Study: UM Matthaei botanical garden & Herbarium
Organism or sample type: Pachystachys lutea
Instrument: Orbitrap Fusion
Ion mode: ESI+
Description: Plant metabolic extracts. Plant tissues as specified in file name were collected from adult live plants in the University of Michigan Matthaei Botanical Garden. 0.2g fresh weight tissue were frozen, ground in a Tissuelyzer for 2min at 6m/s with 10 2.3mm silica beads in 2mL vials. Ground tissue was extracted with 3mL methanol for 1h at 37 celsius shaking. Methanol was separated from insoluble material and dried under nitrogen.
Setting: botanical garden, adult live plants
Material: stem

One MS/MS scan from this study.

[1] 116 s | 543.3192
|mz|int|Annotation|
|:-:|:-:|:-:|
|543.317|100|C29H43N4O6+ (precursor)|
|293.186|36|C16H25N2O3+|
|305.186|30|C17H25N2O3+|
|234.112|27|C13H16NO3+|
|222.112|20|C12H16NO3+|
|177.054|15|C10H9O3+|
|526.290|14|C29H40N3O6+ (loss of NH3)|
|367.270|12|C19H35N4O3+|
|129.139|10|C7H17N2+|
|112.112|4|C7H14N+|
Which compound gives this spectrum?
Likely formula C29H42N4O6 ([M+H]+, ion C29H43N4O6+). Estimated probability 0.99.
Chance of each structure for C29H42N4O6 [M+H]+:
COc1ccc(C=CC(=O)NCCCNCCCCNCCCNC(=O)CCc2ccc(O)c(O)c2)cc1O (8%)
COc1cc(C=CC(=O)NCCCNCCCCNCCCNC(=O)CCc2ccc(O)c(O)c2)ccc1O (in silico) (5%)
something else (87%)
